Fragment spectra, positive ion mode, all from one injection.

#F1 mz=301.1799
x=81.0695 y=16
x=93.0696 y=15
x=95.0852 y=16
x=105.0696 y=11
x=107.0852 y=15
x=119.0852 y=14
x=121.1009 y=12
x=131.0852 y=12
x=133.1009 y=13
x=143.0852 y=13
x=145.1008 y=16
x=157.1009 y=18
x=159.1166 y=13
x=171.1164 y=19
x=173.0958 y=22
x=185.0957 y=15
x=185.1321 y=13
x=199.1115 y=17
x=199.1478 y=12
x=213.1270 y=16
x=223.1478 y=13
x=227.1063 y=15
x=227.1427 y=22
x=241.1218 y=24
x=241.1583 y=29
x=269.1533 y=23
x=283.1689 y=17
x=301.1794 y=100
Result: Composition C19H25O3+; not identified further. Confidence 1.00. tR 9.8 min.

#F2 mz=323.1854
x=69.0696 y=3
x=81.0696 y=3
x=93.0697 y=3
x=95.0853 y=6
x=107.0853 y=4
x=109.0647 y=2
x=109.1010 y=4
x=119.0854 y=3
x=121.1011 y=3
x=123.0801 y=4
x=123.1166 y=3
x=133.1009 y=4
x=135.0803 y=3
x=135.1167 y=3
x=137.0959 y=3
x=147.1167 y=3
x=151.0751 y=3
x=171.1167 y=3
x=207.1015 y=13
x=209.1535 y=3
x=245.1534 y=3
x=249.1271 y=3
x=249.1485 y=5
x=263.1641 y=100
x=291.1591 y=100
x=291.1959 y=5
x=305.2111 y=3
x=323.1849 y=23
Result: C18H27O5+; most likely C18H26O5 as [M+H]+. No structure assigned. Confidence 0.95. tR 9.8 min.

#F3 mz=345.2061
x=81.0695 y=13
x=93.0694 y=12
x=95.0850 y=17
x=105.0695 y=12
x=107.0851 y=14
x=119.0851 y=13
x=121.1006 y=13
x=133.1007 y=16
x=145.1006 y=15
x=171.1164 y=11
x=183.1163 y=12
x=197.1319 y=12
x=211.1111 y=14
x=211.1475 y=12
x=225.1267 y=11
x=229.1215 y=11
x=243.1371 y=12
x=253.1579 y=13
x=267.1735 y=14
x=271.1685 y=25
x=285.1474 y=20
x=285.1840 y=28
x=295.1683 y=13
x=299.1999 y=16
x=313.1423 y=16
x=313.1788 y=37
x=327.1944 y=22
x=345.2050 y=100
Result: Composition C21H29O4+; not identified further. Confidence 1.00. tR 9.9 min.

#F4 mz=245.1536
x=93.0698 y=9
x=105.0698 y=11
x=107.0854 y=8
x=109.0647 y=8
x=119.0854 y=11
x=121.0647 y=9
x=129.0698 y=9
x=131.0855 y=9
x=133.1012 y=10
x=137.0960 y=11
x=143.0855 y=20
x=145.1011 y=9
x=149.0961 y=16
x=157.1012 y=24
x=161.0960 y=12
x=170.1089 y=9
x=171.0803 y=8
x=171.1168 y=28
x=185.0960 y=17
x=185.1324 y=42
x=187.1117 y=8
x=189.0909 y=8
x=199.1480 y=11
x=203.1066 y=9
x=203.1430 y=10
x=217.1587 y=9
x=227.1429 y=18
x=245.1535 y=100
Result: Composition C16H21O2+; not identified further. Confidence 1.00. tR 9.9 min.

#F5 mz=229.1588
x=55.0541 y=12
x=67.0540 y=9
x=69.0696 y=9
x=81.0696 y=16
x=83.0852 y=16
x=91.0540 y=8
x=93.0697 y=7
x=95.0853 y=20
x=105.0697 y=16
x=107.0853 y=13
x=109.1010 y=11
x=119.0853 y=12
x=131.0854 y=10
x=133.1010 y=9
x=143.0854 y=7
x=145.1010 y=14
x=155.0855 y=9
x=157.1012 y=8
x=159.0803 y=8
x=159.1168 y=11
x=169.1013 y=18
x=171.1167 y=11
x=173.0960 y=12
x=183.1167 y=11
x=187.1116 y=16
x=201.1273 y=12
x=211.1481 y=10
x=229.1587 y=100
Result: Composition C16H21O+; not identified further. Confidence 1.00. tR 9.9 min.

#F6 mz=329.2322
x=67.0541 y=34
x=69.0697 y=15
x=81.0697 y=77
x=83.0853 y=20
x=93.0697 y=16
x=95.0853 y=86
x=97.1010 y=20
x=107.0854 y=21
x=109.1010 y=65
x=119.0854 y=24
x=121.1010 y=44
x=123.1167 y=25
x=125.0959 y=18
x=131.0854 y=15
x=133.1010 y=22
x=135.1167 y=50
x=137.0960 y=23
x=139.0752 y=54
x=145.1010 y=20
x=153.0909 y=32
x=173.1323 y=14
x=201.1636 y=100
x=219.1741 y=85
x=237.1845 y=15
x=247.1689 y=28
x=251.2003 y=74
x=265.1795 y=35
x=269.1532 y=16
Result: C18H33O5+; most likely C18H32O5 as [M+H]+. No structure assigned. Confidence 0.90. tR 9.9 min.

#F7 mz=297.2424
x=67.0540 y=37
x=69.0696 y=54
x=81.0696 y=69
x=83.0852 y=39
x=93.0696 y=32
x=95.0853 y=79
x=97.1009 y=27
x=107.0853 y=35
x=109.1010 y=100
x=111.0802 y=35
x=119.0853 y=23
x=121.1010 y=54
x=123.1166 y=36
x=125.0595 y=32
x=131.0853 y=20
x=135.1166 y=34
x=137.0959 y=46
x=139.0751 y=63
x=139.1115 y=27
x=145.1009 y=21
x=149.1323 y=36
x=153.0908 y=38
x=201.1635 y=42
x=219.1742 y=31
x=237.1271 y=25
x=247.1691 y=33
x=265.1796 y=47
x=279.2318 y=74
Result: Composition C18H33O3+; not identified further. Confidence 1.00. tR 10.0 min.

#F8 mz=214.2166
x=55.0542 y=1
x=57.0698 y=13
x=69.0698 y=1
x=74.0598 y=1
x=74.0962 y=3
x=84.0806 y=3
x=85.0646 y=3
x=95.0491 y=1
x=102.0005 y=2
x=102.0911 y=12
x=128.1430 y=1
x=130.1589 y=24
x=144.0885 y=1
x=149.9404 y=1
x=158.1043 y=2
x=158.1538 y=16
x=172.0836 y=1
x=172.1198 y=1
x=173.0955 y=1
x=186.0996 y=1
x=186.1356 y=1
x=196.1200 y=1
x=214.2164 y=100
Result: C13H28NO+; most likely C13H27NO as [M+H]+. No structure assigned. Confidence 0.99. tR 10.0 min.
Possible structures for C13H27NO [M+H]+ (probability): N,N-dibutylpentanamide, CCCCC(=O)N(CCCC)CCCC 0.17 | none of these 0.83

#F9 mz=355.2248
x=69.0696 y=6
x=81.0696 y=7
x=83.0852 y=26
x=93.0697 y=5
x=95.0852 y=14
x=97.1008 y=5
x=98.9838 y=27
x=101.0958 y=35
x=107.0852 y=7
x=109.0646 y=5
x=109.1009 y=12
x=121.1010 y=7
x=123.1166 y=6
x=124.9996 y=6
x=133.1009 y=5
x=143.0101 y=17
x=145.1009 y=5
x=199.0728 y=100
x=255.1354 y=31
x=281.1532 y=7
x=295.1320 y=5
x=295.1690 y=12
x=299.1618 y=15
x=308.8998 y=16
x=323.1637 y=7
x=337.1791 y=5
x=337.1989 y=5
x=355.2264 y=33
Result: C16H36O6P+; most likely C16H35O6P as [M+H]+. No structure assigned. Likely class: Organic phosphoric acids and derivatives. Confidence 0.95. tR 10.1 min.
Possible structures for C16H35O6P [M+H]+ (probability): CCCCOCCOP(=O)(OCCCC)OCCOCCCC (in silico) 0.22 | none of these 0.78

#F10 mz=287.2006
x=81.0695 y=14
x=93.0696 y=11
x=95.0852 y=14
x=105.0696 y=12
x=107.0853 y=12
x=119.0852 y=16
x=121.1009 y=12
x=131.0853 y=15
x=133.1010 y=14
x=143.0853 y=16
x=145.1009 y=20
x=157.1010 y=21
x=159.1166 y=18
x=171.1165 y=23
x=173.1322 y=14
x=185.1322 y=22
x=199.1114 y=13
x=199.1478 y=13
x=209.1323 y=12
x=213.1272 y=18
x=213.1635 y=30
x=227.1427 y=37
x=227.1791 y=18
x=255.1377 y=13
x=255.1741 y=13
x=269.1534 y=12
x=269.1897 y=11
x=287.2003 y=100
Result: Composition C19H27O2+; not identified further. Confidence 1.00. tR 10.1 min.

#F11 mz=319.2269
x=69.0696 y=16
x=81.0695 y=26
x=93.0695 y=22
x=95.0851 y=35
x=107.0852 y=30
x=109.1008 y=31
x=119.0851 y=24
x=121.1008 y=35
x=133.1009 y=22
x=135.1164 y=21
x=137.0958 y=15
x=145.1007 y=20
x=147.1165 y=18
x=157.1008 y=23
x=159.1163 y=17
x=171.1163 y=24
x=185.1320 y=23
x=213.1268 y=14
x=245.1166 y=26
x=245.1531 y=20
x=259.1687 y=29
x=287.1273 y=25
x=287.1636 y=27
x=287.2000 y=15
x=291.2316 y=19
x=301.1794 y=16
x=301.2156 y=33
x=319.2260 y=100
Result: Composition C20H31O3+; not identified further. Confidence 0.99. tR 10.1 min.

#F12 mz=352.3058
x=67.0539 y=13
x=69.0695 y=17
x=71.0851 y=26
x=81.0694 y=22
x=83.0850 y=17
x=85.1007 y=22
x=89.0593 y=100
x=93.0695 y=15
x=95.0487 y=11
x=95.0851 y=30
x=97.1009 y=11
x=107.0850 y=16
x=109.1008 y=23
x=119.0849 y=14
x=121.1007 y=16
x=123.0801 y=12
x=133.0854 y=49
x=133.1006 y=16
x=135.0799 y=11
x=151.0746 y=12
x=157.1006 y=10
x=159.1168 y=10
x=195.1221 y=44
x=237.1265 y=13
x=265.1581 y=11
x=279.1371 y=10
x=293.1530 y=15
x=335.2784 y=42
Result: C18H42NO5+; most likely C18H38O5 as [M+NH4]+. No structure assigned. Likely class: Organooxygen compounds. Confidence 0.93. tR 10.1 min.
Possible structures for C18H38O5 [M+NH4]+ (probability): 2-[2-[2-(2-decoxyethoxy)ethoxy]ethoxy]ethanol, CCCCCCCCCCOCCOCCOCCOCCO 0.19 | none of these 0.81

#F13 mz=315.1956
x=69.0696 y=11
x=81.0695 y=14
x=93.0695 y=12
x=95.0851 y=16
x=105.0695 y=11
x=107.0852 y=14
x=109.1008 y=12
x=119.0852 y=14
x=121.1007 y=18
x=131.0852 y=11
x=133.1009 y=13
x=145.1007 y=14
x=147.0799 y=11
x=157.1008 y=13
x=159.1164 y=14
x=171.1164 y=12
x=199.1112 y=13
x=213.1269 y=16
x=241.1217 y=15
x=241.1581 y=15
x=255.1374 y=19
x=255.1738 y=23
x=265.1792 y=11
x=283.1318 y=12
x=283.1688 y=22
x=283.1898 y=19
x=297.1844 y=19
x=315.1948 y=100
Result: Composition C20H27O3+; not identified further. Confidence 1.00. tR 10.1 min.

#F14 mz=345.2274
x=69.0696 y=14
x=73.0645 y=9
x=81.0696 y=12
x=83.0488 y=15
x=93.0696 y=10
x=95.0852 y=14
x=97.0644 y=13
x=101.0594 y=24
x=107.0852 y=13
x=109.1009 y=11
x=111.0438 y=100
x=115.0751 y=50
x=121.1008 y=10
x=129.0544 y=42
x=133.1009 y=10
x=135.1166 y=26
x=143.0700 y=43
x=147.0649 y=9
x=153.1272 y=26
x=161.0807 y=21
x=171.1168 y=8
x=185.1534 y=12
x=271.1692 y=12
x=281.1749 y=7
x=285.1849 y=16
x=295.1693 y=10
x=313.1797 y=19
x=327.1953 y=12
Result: C18H33O6+; most likely C18H32O6 as [M+H]+. No structure assigned. Confidence 0.96. tR 10.2 min.

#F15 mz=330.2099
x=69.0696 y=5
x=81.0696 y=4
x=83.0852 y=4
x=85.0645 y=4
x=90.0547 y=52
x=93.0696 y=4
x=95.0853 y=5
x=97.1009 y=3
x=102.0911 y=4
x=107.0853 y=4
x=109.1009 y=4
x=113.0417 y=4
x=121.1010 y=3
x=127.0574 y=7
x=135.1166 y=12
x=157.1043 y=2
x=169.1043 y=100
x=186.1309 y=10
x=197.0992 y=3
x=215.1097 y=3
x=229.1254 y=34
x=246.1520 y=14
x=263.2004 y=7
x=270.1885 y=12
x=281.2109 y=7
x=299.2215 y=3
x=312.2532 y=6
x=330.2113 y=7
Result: C17H32NO3S+; most likely C17H31NO3S as [M+H]+. No structure assigned. Confidence 0.92. tR 10.2 min.

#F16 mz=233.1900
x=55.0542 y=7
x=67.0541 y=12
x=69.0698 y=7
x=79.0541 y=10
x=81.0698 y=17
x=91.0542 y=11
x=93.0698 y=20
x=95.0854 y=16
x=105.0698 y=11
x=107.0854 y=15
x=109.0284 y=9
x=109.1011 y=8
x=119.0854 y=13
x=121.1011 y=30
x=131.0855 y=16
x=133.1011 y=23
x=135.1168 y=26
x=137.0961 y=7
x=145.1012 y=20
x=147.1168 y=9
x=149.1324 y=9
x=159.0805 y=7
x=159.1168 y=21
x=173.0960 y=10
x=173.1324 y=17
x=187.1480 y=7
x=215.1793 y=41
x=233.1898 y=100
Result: Composition C16H25O+; not identified further. Confidence 1.00. tR 10.3 min.

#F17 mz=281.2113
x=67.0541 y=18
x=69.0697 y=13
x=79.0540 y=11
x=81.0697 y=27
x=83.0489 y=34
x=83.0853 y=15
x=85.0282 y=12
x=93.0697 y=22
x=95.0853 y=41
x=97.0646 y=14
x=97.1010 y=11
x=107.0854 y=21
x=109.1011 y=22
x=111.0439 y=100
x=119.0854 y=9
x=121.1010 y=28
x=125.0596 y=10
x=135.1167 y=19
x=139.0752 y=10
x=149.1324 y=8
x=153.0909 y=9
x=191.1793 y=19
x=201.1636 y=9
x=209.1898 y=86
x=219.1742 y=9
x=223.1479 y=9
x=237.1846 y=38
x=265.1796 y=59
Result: Best ion formula, uncertain: C17H29O3+. Confidence 0.84. tR 10.3 min.

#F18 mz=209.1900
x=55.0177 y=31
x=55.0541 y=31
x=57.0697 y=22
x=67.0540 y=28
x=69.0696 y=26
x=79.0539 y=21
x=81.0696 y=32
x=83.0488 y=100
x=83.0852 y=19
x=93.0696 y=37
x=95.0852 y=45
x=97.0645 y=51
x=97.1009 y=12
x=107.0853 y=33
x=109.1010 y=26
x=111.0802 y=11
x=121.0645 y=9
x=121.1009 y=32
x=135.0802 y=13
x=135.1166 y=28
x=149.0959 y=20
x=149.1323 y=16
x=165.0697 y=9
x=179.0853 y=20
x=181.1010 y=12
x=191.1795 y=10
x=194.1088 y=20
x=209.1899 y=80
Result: Composition C14H25O+; not identified further. Confidence 1.00. May be an in-source fragment of F17. tR 10.3 min.

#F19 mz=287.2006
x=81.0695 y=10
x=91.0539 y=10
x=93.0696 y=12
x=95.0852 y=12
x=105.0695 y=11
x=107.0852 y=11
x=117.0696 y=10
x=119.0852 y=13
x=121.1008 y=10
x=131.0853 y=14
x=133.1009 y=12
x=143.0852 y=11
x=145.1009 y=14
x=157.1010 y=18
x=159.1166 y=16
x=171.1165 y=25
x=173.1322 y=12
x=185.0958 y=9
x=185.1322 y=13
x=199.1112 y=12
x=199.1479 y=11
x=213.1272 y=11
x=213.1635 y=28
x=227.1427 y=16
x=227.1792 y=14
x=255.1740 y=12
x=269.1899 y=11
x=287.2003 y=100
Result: Composition C19H27O2+; not identified further. Confidence 1.00. tR 10.4 min.

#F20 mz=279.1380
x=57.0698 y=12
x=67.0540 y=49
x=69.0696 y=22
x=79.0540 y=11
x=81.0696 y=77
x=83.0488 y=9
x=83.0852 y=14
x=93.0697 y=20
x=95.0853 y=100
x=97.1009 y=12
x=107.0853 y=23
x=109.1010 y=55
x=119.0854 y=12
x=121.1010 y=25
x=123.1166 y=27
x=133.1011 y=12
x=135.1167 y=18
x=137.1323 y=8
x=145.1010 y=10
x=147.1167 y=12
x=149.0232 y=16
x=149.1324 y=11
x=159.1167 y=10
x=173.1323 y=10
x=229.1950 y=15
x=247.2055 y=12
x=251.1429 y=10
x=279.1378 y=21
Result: Composition C19H19O2+; not identified further. Confidence 0.98. tR 10.5 min.

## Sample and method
Mass spectrometer: Orbitrap Fusion Lumos
Sample: method: positive mode, MS2, Orbitrap Fusion Lumos; material: marine dissolved organic matter
Data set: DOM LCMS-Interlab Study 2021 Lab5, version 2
